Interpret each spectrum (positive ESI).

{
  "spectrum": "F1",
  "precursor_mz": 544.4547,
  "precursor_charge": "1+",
  "ions": [[81.071,22,"C6H9+"],[85.102,13,"C6H13+"],[95.086,23,"C7H11+"],[109.102,9,"C8H13+"],[127.112,29,"C8H15O+"],[155.143,29,"C10H19O+"],[327.254,10,"C19H35O4+"],[355.284,100,"C21H39O4+"],[383.316,57,"C23H43O4+"],[526.512,24]]
}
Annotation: Ion C31H62NO6+, likely [M+NH4]+ of C31H58O6; structure open. Class: Glycerolipids. tR 728 s.

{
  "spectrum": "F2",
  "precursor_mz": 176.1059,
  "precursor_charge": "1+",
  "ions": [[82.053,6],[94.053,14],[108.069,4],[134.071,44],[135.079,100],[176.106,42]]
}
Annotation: Unknown. tR 749 s.

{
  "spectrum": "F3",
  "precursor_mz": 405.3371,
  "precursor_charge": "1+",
  "ions": [[85.102,65,"C6H13+"],[167.070,53,"C9H11O3+"],[177.091,52,"C11H13O2+"],[181.086,92,"C10H13O3+"],[195.102,87,"C11H15O3+"],[209.117,54,"C12H17O3+"],[223.133,42,"C13H19O3+"],[237.149,46,"C14H21O3+"],[265.180,44,"C16H25O3+"],[405.337,100,"C26H45O3+ precursor"]]
}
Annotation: Tentative composition C26H45O3+. tR 667 s.

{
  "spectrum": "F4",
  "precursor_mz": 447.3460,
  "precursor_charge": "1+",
  "ions": [[83.086,20,"C6H11+"],[95.086,23,"C7H11+"],[97.102,20,"C7H13+"],[151.076,25,"C9H11O2+"],[165.091,23,"C10H13O2+"],[167.070,100,"C9H11O3+"],[401.340,20],[406.329,21],[429.335,25],[447.345,58,"C28H47O4+ precursor"]]
}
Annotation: Tentative composition C28H47O4+. tR 644 s.

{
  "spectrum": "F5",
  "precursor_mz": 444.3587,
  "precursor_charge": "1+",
  "ions": [[81.071,5,"C6H9+"],[95.086,6,"C7H11+"],[109.102,7,"C8H13+"],[164.083,36,"C10H12O2+•"],[165.091,91,"C10H13O2+"],[166.095,8],[203.107,13,"C13H15O2+"],[205.123,21,"C13H17O2+"],[426.349,100,"C27H44N3O+ (H2O lost)"],[444.359,14,"C27H46N3O2+ precursor"]]
}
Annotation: C27H46N3O2+ fits the precursor and fragments; [M+H]+ of C27H45N3O2. Structure not assigned. tR 647 s.

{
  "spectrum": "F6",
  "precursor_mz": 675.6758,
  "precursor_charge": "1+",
  "ions": [[81.070,12,"C6H9+"],[83.086,21,"C6H11+"],[95.086,14,"C7H11+"],[97.102,20,"C7H13+"],[109.102,10,"C8H13+"],[111.117,11,"C8H15+"],[135.117,14,"C10H15+"],[303.304,16,"C22H39+"],[321.316,24,"C22H41O+"],[338.342,100,"C22H44NO+"]]
}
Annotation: Composition C44H87N2O2+; not identified further. Class: Fatty Acyls. tR 671 s.

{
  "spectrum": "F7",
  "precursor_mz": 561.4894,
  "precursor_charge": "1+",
  "ions": [[81.071,100,"C6H9+"],[93.070,27,"C7H9+"],[95.086,81,"C7H11+"],[109.102,38,"C8H13+"],[121.101,27,"C9H13+"],[123.117,37,"C9H15+"],[133.101,21,"C10H13+"],[135.117,26,"C10H15+"],[263.238,30,"C18H31O+"],[403.357,28,"C27H47O2+"]]
}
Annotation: Composition C36H65O4+; not identified further. Class: Fatty Acyls. tR 680 s.

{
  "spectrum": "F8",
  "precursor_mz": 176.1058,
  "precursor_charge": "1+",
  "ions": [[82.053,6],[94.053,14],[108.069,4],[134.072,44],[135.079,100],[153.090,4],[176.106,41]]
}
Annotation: Not annotated. tR 761 s.

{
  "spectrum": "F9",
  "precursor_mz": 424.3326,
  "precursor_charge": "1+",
  "ions": [[81.071,18,"C6H9+"],[95.086,7,"C7H11+"],[107.086,5,"C8H11+"],[109.102,10,"C8H13+"],[135.117,7,"C10H15+"],[164.083,28,"C10H12O2+•"],[165.091,100,"C10H13O2+"],[203.107,27,"C13H15O2+"],[205.122,18,"C13H17O2+"],[424.330,40,"C29H44O2+ precursor"]]
}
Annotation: The ion is best explained as C29H44O2+. tR 669 s.

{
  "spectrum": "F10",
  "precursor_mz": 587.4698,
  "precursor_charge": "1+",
  "ions": [[81.071,81,"C6H9+"],[95.086,100,"C7H11+"],[97.102,29,"C7H13+"],[107.086,21,"C8H11+"],[109.102,39,"C8H13+"],[123.117,29,"C9H15+"],[125.096,27,"C8H13O+"],[173.132,23,"C13H17+"],[279.232,38,"C18H31O2+"],[569.461,26]]
}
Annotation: Tentative composition C37H63O5+. Another ion of the same compound would help confirm this. tR 668 s.

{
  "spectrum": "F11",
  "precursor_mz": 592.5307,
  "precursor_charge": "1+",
  "ions": [[81.071,16,"C6H9+"],[95.086,21,"C7H11+"],[107.086,6,"C8H11+"],[109.102,13,"C8H13+"],[121.102,6,"C9H13+"],[252.878,6],[525.468,8,"C36H61O2+ (CH9NO2 lost)"],[557.493,10,"C37H65O3+ (H2O + NH3 lost)"],[575.504,13,"C37H67O4+ (NH3 lost)"],[592.529,100,"C37H70NO4+ precursor"]]
}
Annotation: Level 4: C37H66O4 | [M+NH4]+. tR 765 s.

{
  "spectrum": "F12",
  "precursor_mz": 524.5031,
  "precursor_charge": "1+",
  "ions": [[238.253,9,"C16H32N+"],[250.253,100,"C17H32N+"],[264.269,25,"C18H34N+"],[268.264,13,"C17H34NO+"],[506.494,7,"C33H64NO2+ (H2O lost)"]]
}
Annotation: Ion C33H66NO3+, likely [M+H]+ of C33H65NO3; structure open. Class: Sphingolipids. tR 758 s.

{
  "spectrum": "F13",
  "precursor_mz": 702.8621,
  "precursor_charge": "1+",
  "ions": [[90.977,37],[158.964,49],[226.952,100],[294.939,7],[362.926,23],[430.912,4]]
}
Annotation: Unknown. tR 765 s.

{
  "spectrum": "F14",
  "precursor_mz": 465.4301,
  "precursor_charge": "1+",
  "ions": [[81.071,78,"C6H9+"],[83.086,42,"C6H11+"],[85.102,25,"C6H13+"],[95.086,100,"C7H11+"],[97.102,40,"C7H13+"],[109.102,64,"C8H13+"],[121.101,34,"C9H13+"],[123.117,25,"C9H15+"],[135.117,25,"C10H15+"],[155.143,21,"C10H19O+"]]
}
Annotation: Tentative composition C30H57O3+. tR 765 s.

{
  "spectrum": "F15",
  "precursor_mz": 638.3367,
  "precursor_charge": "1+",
  "ions": [[95.086,22,"C7H11+"],[192.124,23,"C8H18NO4+"],[223.052,100,"C11H12O3P+"],[271.206,26,"C19H27O+"],[279.115,47,"C15H20O3P+"],[335.178,23,"C19H28O3P+"],[453.122,36,"C21H27O7P2+"],[509.187,88,"C25H35O7P2+"],[565.248,47,"C29H43O7P2+ (C4H11N lost)"],[621.312,72,"C33H51O7P2+ (NH3 lost)"]]
}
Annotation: Composition C33H54NO7P2+; not identified further. tR 652 s.

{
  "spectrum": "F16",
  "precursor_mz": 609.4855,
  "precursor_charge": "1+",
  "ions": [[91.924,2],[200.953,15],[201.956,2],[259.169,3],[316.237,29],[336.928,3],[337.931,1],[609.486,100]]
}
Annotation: Composition C38H66NaO4+; not identified further. Another ion of the same compound would help confirm this. tR 786 s.

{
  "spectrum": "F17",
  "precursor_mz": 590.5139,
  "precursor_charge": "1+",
  "ions": [[81.071,92,"C6H9+"],[95.086,100,"C7H11+"],[109.102,42,"C8H13+"],[121.102,21,"C9H13+"],[123.117,31,"C9H15+"],[137.133,30,"C10H17+"],[173.133,22,"C13H17+"],[279.232,59,"C18H31O2+"],[293.247,27,"C19H33O2+"],[573.489,33,"C37H65O4+ (NH3 lost)"]]
}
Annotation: Ion C37H68NO4+, likely [M+NH4]+ of C37H64O4; structure open. Class: Fatty Acyls. tR 737 s.
Candidates for C37H64O4 [M+NH4]+, with the chance of each: octadeca-9,12-dienoyloxymethyl octadeca-9,12-dienoate, CCCCCC=CCC=CCCCCCCCC(=O)OCOC(=O)CCCCCCCC=CCC=CCCCCC 0.06; CCCCCC=CCC=CCCCCCCCC(=O)OC(C=CCC=CCCCCCC)CCCCCCC(=O)O 0.04; not listed 0.90

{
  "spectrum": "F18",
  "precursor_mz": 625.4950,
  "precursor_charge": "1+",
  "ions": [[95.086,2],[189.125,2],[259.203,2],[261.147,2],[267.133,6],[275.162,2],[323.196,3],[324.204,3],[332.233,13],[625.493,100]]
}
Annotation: Not annotated. tR 696 s.

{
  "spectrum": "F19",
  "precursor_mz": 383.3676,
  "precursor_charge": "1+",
  "ions": [[81.071,34,"C6H9+"],[95.086,32,"C7H11+"],[107.086,16,"C8H11+"],[109.102,33,"C8H13+"],[135.117,37,"C10H15+"],[147.117,53,"C11H15+"],[149.133,18,"C11H17+"],[161.133,50,"C12H17+"],[175.148,20,"C13H19+"],[383.369,100,"C28H47+ precursor"]]
}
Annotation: Composition C28H47+; not identified further. Class: Steroids and steroid derivatives. tR 791 s.
Candidates, with the chance of each: Campesterol, CC(C)C(C)CCC(C)C1CCC2C3CC=C4CC(O)CCC4(C)C3CCC12C as [M+H-H2O]+ 0.26; 6alpha-hydroxycampestanol, CC(C)C(C)CCC(C)C1CCC2C3CC(O)C4CC(O)CCC4(C)C3CCC12C as [M+H-2H2O]+ 0.04; not listed 0.70

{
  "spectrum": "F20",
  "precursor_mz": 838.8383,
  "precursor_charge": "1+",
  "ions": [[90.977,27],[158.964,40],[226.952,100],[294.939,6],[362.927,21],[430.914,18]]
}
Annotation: Unassigned. tR 747 s.

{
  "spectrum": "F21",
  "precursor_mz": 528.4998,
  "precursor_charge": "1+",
  "ions": [[81.071,13,"C6H9+"],[83.086,10,"C6H11+"],[95.086,13,"C7H11+"],[109.102,9,"C8H13+"],[238.253,21,"C16H32N+"],[256.264,30,"C16H34NO+"],[270.279,12,"C17H36NO+"],[492.478,31,"C32H62NO2+ (2 H2O lost)"],[510.488,100,"C32H64NO3+ (H2O lost)"],[528.496,9,"C32H66NO4+ precursor"]]
}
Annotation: Ion C32H66NO4+, likely [M+H]+ of C32H65NO4; structure open. tR 707 s.

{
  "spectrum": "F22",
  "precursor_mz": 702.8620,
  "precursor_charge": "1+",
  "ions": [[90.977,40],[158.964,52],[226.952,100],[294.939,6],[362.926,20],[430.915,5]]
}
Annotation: Not annotated. tR 751 s.

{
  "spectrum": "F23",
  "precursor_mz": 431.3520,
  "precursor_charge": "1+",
  "ions": [[85.102,9,"C6H13+"],[90.977,10],[151.075,24,"C9H11O2+"],[165.091,11,"C10H13O2+"],[167.070,100,"C9H11O3+"],[189.091,8,"C12H13O2+"],[193.086,12,"C11H13O3+"],[203.107,8,"C13H15O2+"],[207.102,16,"C12H15O3+"],[431.352,38,"C28H47O3+ precursor"]]
}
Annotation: Composition C28H47O3+; not identified further. tR 699 s.

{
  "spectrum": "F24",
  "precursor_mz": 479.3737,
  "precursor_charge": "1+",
  "ions": [[81.071,32,"C6H9+"],[85.102,49,"C6H13+"],[95.086,29,"C7H11+"],[97.102,25,"C7H13+"],[101.060,39,"C5H9O2+"],[127.076,90,"C7H11O2+"],[129.055,100,"C6H9O3+"],[135.117,26,"C10H15+"],[149.132,29,"C11H17+"],[163.148,26,"C12H19+"]]
}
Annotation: Tentative composition C29H51O5+. tR 665 s.

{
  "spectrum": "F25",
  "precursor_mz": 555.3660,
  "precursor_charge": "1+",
  "ions": [[81.071,7,"C6H9+"],[95.086,11,"C7H11+"],[107.086,7,"C8H11+"],[109.102,9,"C8H13+"],[121.102,6,"C9H13+"],[123.117,5,"C9H15+"],[135.117,6,"C10H15+"],[197.081,100,"C10H13O4+"],[231.102,5,"C14H15O3+"],[237.112,8,"C13H17O4+"]]
}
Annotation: Composition C34H51O6+; not identified further. tR 645 s.

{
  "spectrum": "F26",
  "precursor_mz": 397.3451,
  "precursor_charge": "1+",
  "ions": [[81.070,12,"C6H9+"],[95.086,9,"C7H11+"],[97.065,55,"C6H9O+"],[97.102,21,"C7H13+"],[109.065,68,"C7H9O+"],[109.101,8,"C8H13+"],[161.133,7,"C12H17+"],[299.237,9,"C21H31O+ (C7H14 lost)"],[379.313,8],[397.345,100,"C28H45O+ precursor"]]
}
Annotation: Ion C28H45O+, likely [M+H]+ of C28H44O; structure open. Class: Steroids and steroid derivatives. tR 712 s.
Candidates for C28H44O [M+H]+, with the chance of each: Ergosta-4,24(28)-dien-3-one, C=C(CCC(C)C1CCC2C3CCC4=CC(=O)CCC4(C)C3CCC12C)C(C)C 0.30; CCC(C=CCC1CCC2C3CCC4=CC(=O)CCC4(C)C3CCC12C)C(C)C 0.04; not listed 0.66

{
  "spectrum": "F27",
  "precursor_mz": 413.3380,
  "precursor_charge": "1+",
  "ions": [[81.071,11,"C6H9+"],[83.086,10,"C6H11+"],[95.086,12,"C7H11+"],[149.096,96,"C10H13O+"],[151.076,100,"C9H11O2+"],[165.091,30,"C10H13O2+"],[177.091,20,"C11H13O2+"],[191.107,30,"C12H15O2+"],[205.122,28,"C13H17O2+"],[413.342,44,"C23H45N2O4+ precursor"]]
}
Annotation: Ion C23H45N2O4+; neutral C23H44N2O4, RDBE 3; structure open. tR 646 s.

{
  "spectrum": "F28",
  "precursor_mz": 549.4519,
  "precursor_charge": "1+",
  "ions": [[81.071,99,"C6H9+"],[93.071,40,"C7H9+"],[95.086,100,"C7H11+"],[109.102,53,"C8H13+"],[119.086,30,"C9H11+"],[121.102,52,"C9H13+"],[135.117,45,"C10H15+"],[147.117,53,"C11H15+"],[425.378,51],[443.389,71,"C30H51O2+"]]
}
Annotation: Tentative composition C34H61O5+. tR 733 s.

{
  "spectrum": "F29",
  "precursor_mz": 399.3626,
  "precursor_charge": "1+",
  "ions": [[79.055,4,"C6H7+"],[81.071,7,"C6H9+"],[83.050,7,"C5H7O+"],[95.086,8,"C7H11+"],[97.065,82,"C6H9O+"],[109.065,84,"C7H9O+"],[109.102,4,"C8H13+"],[123.081,8,"C8H11O+"],[381.352,12,"C28H45+ (H2O lost)"],[399.363,100,"C28H47O+ precursor"]]
}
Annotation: Composition C28H47O+; not identified further. Class: Steroids and steroid derivatives. tR 742 s.

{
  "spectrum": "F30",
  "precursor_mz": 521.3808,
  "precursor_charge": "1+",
  "ions": [[81.070,5,"C6H9+"],[95.086,7,"C7H11+"],[109.102,5,"C8H13+"],[127.112,16,"C8H15O+"],[155.144,6,"C10H19O+"],[327.253,12,"C19H35O4+"],[349.234,12],[355.285,27,"C21H39O4+"],[377.266,23,"C21H38NaO4+"],[521.382,100,"C29H54NaO6+ precursor"]]
}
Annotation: Ion C29H54NaO6+, likely [M+Na]+ of C29H54O6; structure open. tR 695 s.

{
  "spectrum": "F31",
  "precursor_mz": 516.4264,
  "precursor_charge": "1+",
  "ions": [[81.071,8,"C6H9+"],[85.102,6,"C6H13+"],[95.086,11,"C7H11+"],[109.102,11,"C8H13+"],[127.112,42,"C8H15O+"],[155.143,14,"C10H19O+"],[327.253,55,"C19H35O4+"],[355.285,100,"C21H39O4+"]]
}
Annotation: Ion C29H58NO6+, likely [M+NH4]+ of C29H54O6; structure open. Class: Glycerolipids. tR 695 s.

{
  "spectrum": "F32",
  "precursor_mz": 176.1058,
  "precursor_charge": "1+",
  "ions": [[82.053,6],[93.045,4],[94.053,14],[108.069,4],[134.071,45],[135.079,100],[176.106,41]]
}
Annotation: No annotation. tR 733 s.

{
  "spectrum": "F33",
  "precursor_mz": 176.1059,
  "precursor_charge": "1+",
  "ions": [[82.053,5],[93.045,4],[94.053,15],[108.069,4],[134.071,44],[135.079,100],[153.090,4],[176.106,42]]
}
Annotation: Not annotated. tR 738 s.

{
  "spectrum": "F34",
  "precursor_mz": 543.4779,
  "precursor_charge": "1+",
  "ions": [[81.071,100,"C6H9+"],[93.071,27,"C7H9+"],[95.086,75,"C7H11+"],[107.086,22,"C8H11+"],[109.101,38,"C8H13+"],[121.102,28,"C9H13+"],[123.117,26,"C9H15+"],[263.237,23,"C18H31O+"],[525.464,36],[543.484,36,"C36H63O3+ precursor"]]
}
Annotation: Composition C36H63O3+; not identified further. tR 683 s.

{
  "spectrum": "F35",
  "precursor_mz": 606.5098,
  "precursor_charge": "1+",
  "ions": [[81.071,86,"C6H9+"],[93.070,40,"C7H9+"],[95.086,86,"C7H11+"],[107.086,41,"C8H11+"],[109.102,55,"C8H13+"],[119.086,39,"C9H11+"],[121.102,36,"C9H13+"],[133.101,31,"C10H13+"],[403.357,35,"C27H47O2+"],[571.473,100,"C37H63O4+ (H2O + NH3 lost)"]]
}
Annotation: Ion C37H68NO5+, likely [M+NH4]+ of C37H64O5; structure open. tR 681 s.

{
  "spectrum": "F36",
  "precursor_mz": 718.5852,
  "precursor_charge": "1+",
  "ions": [[81.071,6,"C6H9+"],[95.086,7,"C7H11+"],[97.102,4,"C7H13+"],[266.284,21,"C18H36N+"],[272.259,9,"C16H34NO2+"],[284.295,27,"C18H38NO+"],[520.505,8],[538.520,100,"C34H68NO3+"],[556.530,18,"C34H70NO4+"]]
}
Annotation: Ion C40H80NO9+, likely [M+H]+ of C40H79NO9; structure open. Class: Sphingolipids. tR 722 s.

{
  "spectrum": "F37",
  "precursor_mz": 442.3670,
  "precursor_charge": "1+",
  "ions": [[81.071,9,"C6H9+"],[91.924,9],[157.101,34,"C12H13+"],[197.133,10,"C15H17+"],[365.321,44,"C27H41+ (C2H7NO2 lost)"],[382.347,17,"C27H44N+ (C2H4O2 lost)"],[383.331,27,"C27H43O+ (C2H5NO lost)"],[400.357,10,"C27H46NO+ (C2H2O lost)"],[424.358,51,"C29H46NO+ (H2O lost)"],[442.367,100,"C29H48NO2+ precursor"]]
}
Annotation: Composition C29H48NO2+; not identified further. Class: Steroids and steroid derivatives. tR 773 s.

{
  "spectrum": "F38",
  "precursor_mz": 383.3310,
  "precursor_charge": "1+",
  "ions": [[81.071,9,"C6H9+"],[83.050,9,"C5H7O+"],[95.086,14,"C7H11+"],[97.065,8,"C6H9O+"],[109.102,8,"C8H13+"],[121.065,8,"C8H9O+"],[149.096,10,"C10H13O+"],[177.128,36,"C12H17O+"],[365.321,8,"C27H41+ (H2O lost)"],[383.331,100,"C27H43O+ precursor"]]
}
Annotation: Composition C27H43O+; not identified further. tR 713 s.

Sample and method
Source: Mus musculus
MS platform: Q Exactive
Treatment: iron-deficient diet
Time: day 75
Extract: methanol-water (4:1)
Method: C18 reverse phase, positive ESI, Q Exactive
Health: healthy
Material: feces
Data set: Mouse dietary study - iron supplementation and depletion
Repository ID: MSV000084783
